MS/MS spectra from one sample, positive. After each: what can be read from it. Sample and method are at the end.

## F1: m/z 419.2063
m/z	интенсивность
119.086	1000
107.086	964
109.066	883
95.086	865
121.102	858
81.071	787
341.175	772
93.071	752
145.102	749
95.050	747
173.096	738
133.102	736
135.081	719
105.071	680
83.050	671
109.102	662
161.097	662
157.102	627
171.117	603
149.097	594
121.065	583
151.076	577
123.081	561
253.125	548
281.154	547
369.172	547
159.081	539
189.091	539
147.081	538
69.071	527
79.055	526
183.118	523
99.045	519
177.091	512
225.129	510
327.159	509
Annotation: No confident match or formula. Elutes at 9.0 min.

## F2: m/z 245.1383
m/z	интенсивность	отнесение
153.091	1000	C9H13O2+
125.097	338	C8H13O+
181.086	336	C10H13O3+
107.086	263	C8H11+
62.061	234
135.081	209
199.097	202	C10H15O4+
179.107	156	C11H15O2+
57.071	154	C4H9+
93.071	118	C7H9+
71.087	112	C5H11+
226.253	80
167.107	79	C10H15O2+
151.112	67	C10H15O+
211.133	66
171.102	65	C9H15O3+
154.095	63
85.102	59	C6H13+
213.112	58
163.076	55	C10H11O2+
55.019	54	C3H3O+
91.055	49	C7H7+
133.102	47
117.070	44	C9H9+
79.055	35
185.118	31
Annotation: C12H21O5+; most likely C12H20O5 as [M+H]+. No structure assigned. Elutes at 9.0 min.

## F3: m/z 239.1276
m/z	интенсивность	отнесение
105.034	1000	C7H5O+
59.050	805	C3H7O+
163.076	783	C10H11O2+
179.107	137	C11H15O2+
133.102	69
123.081	68
207.102	68	C12H15O3+
239.128	68	precursor
119.086	67	C9H11+
95.086	66	C7H11+
161.096	66	C11H13O+
165.091	63	C10H13O2+
164.079	62
137.097	57	C9H13O+
106.037	53
221.154	49
109.102	48	C8H13+
81.071	46	C6H9+
179.071	45	C10H11O3+
107.086	44	C8H11+
57.035	42	C3H5O+
123.045	41	C7H7O2+
221.118	40	C13H17O3+
117.092	39
105.070	39
93.071	38
109.065	38
121.102	37
137.060	37
193.123	34
175.149	34
151.076	34
95.050	33
91.055	33
151.112	32
Annotation: C13H19O4+; most likely C13H18O4 as [M+H]+. No structure assigned. Elutes at 9.1 min.
Ranked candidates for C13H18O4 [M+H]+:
  1-(2-hydroxypropoxy)propan-2-yl benzoate, CC(O)COCC(C)OC(=O)c1ccccc1, p=0.10
  none of these, p=0.90

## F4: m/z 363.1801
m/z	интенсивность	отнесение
363.181	1000	precursor
345.170	748	C20H25O5+
285.149	712	C18H21O3+
303.160	575	C18H23O4+
81.071	548	C6H9+
95.086	544	C7H11+
243.139	505	C16H19O2+
271.134	484	C17H19O3+
107.086	477	C8H11+
331.155	465	C19H23O5+
317.175	464	C19H25O4+
257.154	459	C17H21O2+
119.086	455	C9H11+
145.102	438
109.066	422	C7H9O+
133.102	408
215.107	400	C14H15O2+
229.123	397	C15H17O2+
109.102	395	C8H13+
173.097	393	C12H13O+
183.117	390	C14H15+
197.133	383	C15H17+
171.117	379	C13H15+
157.101	378	C12H13+
121.102	377
313.143	369
225.128	365	C16H17O+
135.081	361
161.096	357	C11H13O+
187.113	355	C13H15O+
93.071	351	C7H9+
327.160	343	C20H23O4+
303.124	340	C17H19O5+
83.050	336	C5H7O+
267.139	335	C18H19O2+
123.081	331
Annotation: C20H27O6+; most likely C20H26O6 as [M+H]+. No structure assigned. Elutes at 9.1 min.

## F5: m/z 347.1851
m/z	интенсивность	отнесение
347.186	1000	precursor
329.175	449	C20H25O4+
107.086	411	C8H11+
119.086	387	C9H11+
91.055	374	C7H7+
287.165	373	C18H23O3+
269.154	363	C18H21O2+
287.129	357	C17H19O4+
301.181	337	C19H25O3+
95.086	337	C7H11+
171.117	334	C13H15+
315.160	330	C19H23O4+
81.071	322	C6H9+
227.107	319	C15H15O2+
93.071	318	C7H9+
157.102	317	C12H13+
109.102	315	C8H13+
159.117	307	C12H15+
255.139	306	C17H19O2+
133.102	289
199.112	289	C14H15O+
109.065	284	C7H9O+
121.102	283
269.118	283	C17H17O3+
131.086	280	C10H11+
213.129	278	C15H17O+
241.124	277	C16H17O2+
227.143	272
135.081	271
105.071	269	C8H9+
145.102	268
83.050	256	C5H7O+
185.097	255	C13H13O+
97.066	250	C6H9O+
241.159	249	C17H21O+
176.075	245
Annotation: Ion formula C20H27O5+; adduct and structure open. Elutes at 9.1 min.

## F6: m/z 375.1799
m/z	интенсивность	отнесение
167.071	1000	C9H11O3+
375.182	908	precursor
177.092	852	C11H13O2+
307.155	699	C17H23O5+
275.128	677	C16H19O4+
107.050	586	C7H7O+
119.086	548	C9H11+
297.150	546	C19H21O3+
107.086	521	C8H11+
95.086	512	C7H11+
315.161	477	C19H23O4+
229.123	477	C15H17O2+
95.050	466	C6H7O+
133.102	459
153.055	453	C8H9O3+
255.139	451	C17H19O2+
269.155	448	C18H21O2+
357.171	446	C21H25O5+
111.045	425	C6H7O2+
135.081	417
123.081	412
93.071	411	C7H9+
81.071	402	C6H9+
329.176	402	C20H25O4+
343.156	396	C20H23O5+
145.102	387
121.102	386
161.096	384	C11H13O+
115.040	377	C5H7O3+
149.097	371	C10H13O+
171.118	370	C13H15+
105.071	362	C8H9+
109.102	361	C8H13+
151.076	347	C9H11O2+
137.060	345	C8H9O2+
109.065	345	C7H9O+
Annotation: Ion formula C21H27O6+; adduct and structure open. Elutes at 9.1 min.

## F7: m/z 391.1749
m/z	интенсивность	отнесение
149.024	1000	C8H5O3+
391.176	616	precursor
107.086	605	C8H11+
119.086	554	C9H11+
109.065	526	C7H9O+
95.086	519	C7H11+
105.071	472	C8H9+
313.144	470	C19H21O4+
81.071	458	C6H9+
145.102	454
253.124	436	C17H17O2+
121.102	436
123.081	434
93.071	416	C7H9+
95.050	416	C6H7O+
133.101	414
331.156	414	C19H23O5+
173.097	412	C12H13O+
271.134	405	C17H19O3+
157.102	397	C12H13+
171.117	394	C13H15+
313.181	382	C20H25O3+
131.086	381	C10H11+
285.150	376	C18H21O3+
135.081	366
373.161	366
109.102	365	C8H13+
359.151	365	C20H23O6+
159.117	364	C12H15+
83.050	357	C5H7O+
267.139	357	C18H19O2+
161.096	354	C11H13O+
151.076	352	C9H11O2+
373.206	352
121.065	351	C8H9O+
183.117	348
Annotation: C21H27O7+; most likely C21H26O7 as [M+H]+. No structure assigned. Elutes at 9.1 min.
Ranked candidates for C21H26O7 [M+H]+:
  Salvinorin B, COC(=O)C1CC(O)C(=O)C2C1(C)CCC1C(=O)OC(c3ccoc3)CC12C, p=0.39
  C=C1CC23CC1(O)CCC2C12C=COC(O1)C(C)(C(=O)OC)C2C3C(=O)OC, p=0.07
  C=C(C)C1CCC23OC2C(CC(C)(O)C=C2C=C(C=O)C(OC)(C1)O2)OC3=O (in silico), p=0.03
  none of these, p=0.51

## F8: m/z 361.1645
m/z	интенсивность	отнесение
361.165	1000	precursor
301.145	638	C18H21O4+
283.134	572	C18H19O3+
255.139	566	C17H19O2+
241.123	533	C16H17O2+
329.177	516
343.192	513
69.035	502	C4H5O+
119.086	501	C9H11+
107.086	494	C8H11+
95.086	472	C7H11+
81.071	471	C6H9+
315.161	471	C19H23O4+
301.181	465
283.171	459	C19H23O2+
269.155	451	C18H21O2+
123.081	423
135.081	423
199.113	417	C14H15O+
109.066	412	C7H9O+
157.101	411	C12H13+
171.117	406	C13H15+
93.071	402	C7H9+
329.140	401	C19H21O5+
121.102	399
83.050	398	C5H7O+
343.156	393	C20H23O5+
163.076	391	C10H11O2+
133.102	386
227.108	373	C15H15O2+
105.071	345	C8H9+
131.086	342	C10H11+
159.081	341	C11H11O+
213.129	340	C15H17O+
145.102	333
109.102	333	C8H13+
Annotation: Ion formula C20H25O6+; adduct and structure open. Elutes at 9.1 min.

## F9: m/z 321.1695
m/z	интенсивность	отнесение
321.170	1000	precursor
303.160	484	C18H23O4+
243.139	454	C16H19O2+
261.149	430	C16H21O3+
107.086	383	C8H11+
187.112	349	C13H15O+
201.128	344	C14H17O+
145.102	332
119.086	332	C9H11+
173.097	324	C12H13O+
215.108	324	C14H15O2+
159.117	308	C12H15+
275.165	301	C17H23O3+
215.143	292	C15H19O+
201.092	291	C13H13O2+
289.144	290	C17H21O4+
133.102	285
261.113	277	C15H17O4+
229.123	277	C15H17O2+
95.086	276	C7H11+
121.102	275
69.071	271	C5H9+
93.071	257	C7H9+
109.065	252	C7H9O+
123.081	251
157.102	249	C12H13+
173.133	247	C13H17+
285.149	242	C18H21O3+
129.092	241	C7H13O2+
109.102	239	C8H13+
257.155	237	C17H21O2+
81.071	235	C6H9+
219.102	232	C13H15O3+
121.065	231	C8H9O+
135.081	229
243.102	225	C15H15O3+
Annotation: Ion formula C18H25O5+; adduct and structure open. Elutes at 9.1 min.

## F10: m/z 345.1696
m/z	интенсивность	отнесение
345.171	1000	precursor
285.150	486	C18H21O3+
185.097	436	C13H13O+
327.160	433	C20H23O4+
119.086	422	C9H11+
299.166	369	C19H23O3+
95.086	365	C7H11+
107.086	359	C8H11+
197.133	328	C15H17+
267.139	327	C18H19O2+
81.071	325	C6H9+
69.035	317	C4H5O+
239.145	315	C17H19O+
225.129	305	C16H17O+
157.102	301	C12H13+
109.066	297	C7H9O+
123.081	290
133.101	285
135.081	264
121.102	263
105.071	262	C8H9+
93.071	261	C7H9+
161.096	249	C11H13O+
211.114	247	C15H15O+
69.071	241	C5H9+
183.118	236	C14H15+
83.050	232	C5H7O+
97.066	230	C6H9O+
171.117	229	C13H15+
109.102	228	C8H13+
173.096	225	C12H13O+
147.081	224	C10H11O+
159.117	223	C12H15+
145.102	221
327.197	219
243.139	215	C16H19O2+
Annotation: Ion formula C20H25O5+; adduct and structure open. Elutes at 9.2 min.

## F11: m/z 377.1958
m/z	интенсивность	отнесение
377.197	1000	precursor
299.165	856	C19H23O3+
81.071	764	C6H9+
359.186	760	C21H27O5+
345.171	721	C20H25O5+
137.060	663	C8H9O2+
109.066	658	C7H9O+
359.149	650
107.086	578	C8H11+
285.149	573	C18H21O3+
91.055	567	C7H7+
317.176	554	C19H25O4+
119.086	545	C9H11+
317.139	538	C18H21O5+
133.101	531
121.102	529
95.086	527	C7H11+
229.123	518	C15H17O2+
257.118	515	C16H17O3+
327.160	514	C20H23O4+
109.102	508	C8H13+
281.154	501	C19H21O2+
93.071	500	C7H9+
83.050	496	C5H7O+
215.108	488	C14H15O2+
271.134	464	C17H19O3+
157.102	461	C12H13+
239.144	459	C17H19O+
271.170	457	C18H23O2+
105.071	450	C8H9+
257.155	448	C17H21O2+
161.097	445	C11H13O+
145.102	444
243.139	442	C16H19O2+
123.081	436
211.113	431	C15H15O+
Annotation: Ion formula C21H29O6+; adduct and structure open. Elutes at 9.2 min.

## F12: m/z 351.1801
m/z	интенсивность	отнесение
137.060	1000	C8H9O2+
273.150	812	C17H21O3+
333.171	734	C19H25O5+
351.182	729	precursor
231.138	722	C15H19O2+
107.086	663	C8H11+
119.086	616	C9H11+
301.145	615	C18H21O4+
159.117	605	C12H15+
109.065	581	C7H9O+
121.102	579
245.117	574
259.133	559	C16H19O3+
81.071	559	C6H9+
157.102	556	C12H13+
319.156	540	C18H23O5+
245.154	538	C16H21O2+
231.102	535	C14H15O3+
213.128	529	C15H17O+
173.082	527	C8H13O4+
95.086	521	C7H11+
123.081	520
171.117	516	C13H15+
255.139	512	C17H19O2+
105.071	504	C8H9+
133.102	498
203.107	491	C13H15O2+
135.081	485
161.096	485	C11H13O+
173.097	472	C12H13O+
217.123	469	C14H17O2+
185.133	458	C14H17+
83.050	456	C5H7O+
93.071	454	C7H9+
291.161	452	C17H23O4+
291.125	448	C16H19O5+
Annotation: C19H27O6+; most likely C19H26O6 as [M+H]+. No structure assigned. Elutes at 9.2 min.

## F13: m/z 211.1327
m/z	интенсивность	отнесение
179.107	1000	C11H15O2+
151.112	915	C10H15O+
95.050	754	C6H7O+
133.102	689
211.133	617	precursor
105.071	264	C8H9+
107.086	254	C8H11+
137.096	251	C9H13O+
183.138	251	C11H19O2+
81.071	248	C6H9+
193.123	234	C12H17O2+
147.117	232	C11H15+
119.086	217	C9H11+
165.128	213	C11H17O+
91.055	202	C7H7+
109.102	195	C8H13+
109.065	193	C7H9O+
161.096	192	C11H13O+
97.066	181	C6H9O+
93.071	170	C7H9+
123.117	165	C9H15+
95.086	148	C7H11+
151.076	147	C9H11O2+
135.081	146
123.081	128
111.081	128	C7H11O+
67.055	124	C5H7+
83.050	114	C5H7O+
175.112	109	C12H15O+
71.050	104	C4H7O+
137.060	100	C8H9O2+
79.055	97	C6H7+
111.045	94	C6H7O2+
69.071	87	C5H9+
57.035	83	C3H5O+
83.086	79	C6H11+
Annotation: Ion formula C12H19O3+; adduct and structure open. Elutes at 9.2 min.

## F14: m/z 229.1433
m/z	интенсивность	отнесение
179.107	1000	C11H15O2+
151.112	702	C10H15O+
133.102	525
137.060	167
211.133	164
109.102	154	C8H13+
161.096	133	C11H13O+
109.065	127	C7H9O+
215.128	115	C11H19O4+
81.071	93	C6H9+
107.086	79	C8H11+
180.110	79
123.117	75	C9H15+
183.138	74	C11H19O2+
105.071	70	C8H9+
119.086	68	C9H11+
197.118	67	C11H17O3+
137.096	64
91.055	56	C7H7+
93.071	54	C7H9+
95.086	50	C7H11+
152.116	47
69.071	42	C5H9+
169.086	42
67.055	40	C5H7+
134.105	39
69.035	36	C4H5O+
169.123	33
111.081	33	C7H11O+
Annotation: Level 3: related to the [M+H]+ ion of 10-Methoxy-10-oxodecanoic acid, COC(=O)CCCCCCCCC(=O)O, with +C (+12.0000 Da). 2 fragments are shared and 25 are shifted. Likely C12H20O4, observed as [M+H]+. The scaffold is a hypothesis. Elutes at 9.2 min.

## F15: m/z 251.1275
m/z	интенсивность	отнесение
251.128	1000	precursor
191.107	995	C12H15O2+
59.050	702	C3H7O+
177.092	617	C11H13O2+
219.102	600	C13H15O3+
149.097	510	C10H13O+
173.097	484	C12H13O+
145.102	474
163.112	406	C11H15O+
205.123	387	C13H17O2+
131.086	377	C10H11+
233.154	370
107.086	331	C8H11+
121.102	323
135.081	298
133.102	298
233.118	296	C14H17O3+
191.071	289	C11H11O3+
81.071	279	C6H9+
93.071	270	C7H9+
119.086	269	C9H11+
95.086	263	C7H11+
163.076	259	C10H11O2+
223.133	256
109.102	255	C8H13+
123.081	243
191.143	241
209.117	232
147.081	219	C10H11O+
205.159	219
135.117	208	C10H15+
109.066	201	C7H9O+
95.050	196	C6H7O+
121.065	193	C8H9O+
201.092	192	C13H13O2+
173.133	191	C13H17+
Annotation: Ion formula C14H19O4+; adduct and structure open. Elutes at 9.2 min.

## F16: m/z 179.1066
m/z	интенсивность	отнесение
151.112	1000	C10H15O+
179.107	712	precursor
133.102	612
137.097	394	C9H13O+
119.086	284	C9H11+
105.071	274	C8H9+
161.097	240	C11H13O+
81.071	205	C6H9+
95.086	168	C7H11+
109.102	166	C8H13+
91.055	164	C7H7+
123.117	157	C9H15+
107.086	152	C8H11+
109.066	145	C7H9O+
93.071	124	C7H9+
69.035	99	C4H5O+
123.081	99
152.116	91
67.055	86	C5H7+
137.060	80	C8H9O2+
95.050	79	C6H7O+
121.102	74
109.029	71	C6H5O2+
161.133	67
79.055	64	C6H7+
134.105	55
135.081	52
135.117	49	C10H15+
151.076	47	C9H11O2+
121.065	45	C8H9O+
133.066	43	C9H9O+
143.086	41	C11H11+
69.071	40
55.055	39
119.050	39
139.112	38
Annotation: Ion formula C11H15O2+; adduct and structure open. Elutes at 9.2 min.

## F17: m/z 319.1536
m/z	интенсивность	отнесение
319.156	1000	precursor
219.175	742	C15H23O+
251.128	609	C14H19O4+
301.182	523
259.135	521	C16H19O3+
171.117	421	C13H15+
199.112	421	C14H15O+
301.145	404	C18H21O4+
213.128	394	C15H17O+
231.138	379	C15H19O2+
241.123	378	C16H17O2+
177.092	367	C11H13O2+
273.150	361	C17H21O3+
185.133	359	C14H17+
119.086	358	C9H11+
191.107	351	C12H15O2+
273.187	349
95.086	349	C7H11+
157.102	342	C12H13+
159.117	337	C12H15+
145.102	325
173.096	323	C12H13O+
127.076	317	C7H11O2+
219.102	313	C13H15O3+
109.065	309	C7H9O+
133.102	305
107.086	300	C8H11+
81.071	294	C6H9+
121.102	287
123.081	281
163.112	280	C11H15O+
115.076	278	C6H11O2+
93.071	278	C7H9+
227.108	272	C15H15O2+
95.050	269	C6H7O+
143.086	266	C11H11+
Annotation: Ion formula C18H23O5+; adduct and structure open. Elutes at 9.2 min.

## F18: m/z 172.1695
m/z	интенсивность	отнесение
172.170	1000	precursor
109.102	369	C8H13+
116.108	234	C6H14NO+
57.071	104	C4H9+
59.050	96	C3H7O+
130.160	73	C8H20N+
67.055	72	C5H7+
95.086	50	C7H11+
60.045	47	C2H6NO+
102.092	41	C5H12NO+
88.077	35	C4H10NO+
113.097	34	C7H13O+
71.050	34	C4H7O+
73.029	33
74.097	29	C4H12N+
113.060	29
69.071	28	C5H9+
145.102	26
71.087	24	C5H11+
131.086	23
148.977	22
74.061	21	C3H8NO+
97.066	18
83.086	18	C6H11+
81.071	18	C6H9+
137.096	18
111.081	17
117.111	14
85.066	13
93.071	12
55.055	11
Annotation: C10H22NO+; most likely C10H21NO as [M+H]+. No structure assigned. Elutes at 9.2 min.
Ranked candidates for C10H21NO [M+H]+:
  N,N-Dibutylacetamide, CCCCN(CCCC)C(C)=O, p=0.10
  none of these, p=0.90

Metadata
Listed for the study as a whole: Synechococcus, environmental samples
Acquired on: Q Exactive
Run details: method: Pos mode, MS2; material: marine DOM
Title: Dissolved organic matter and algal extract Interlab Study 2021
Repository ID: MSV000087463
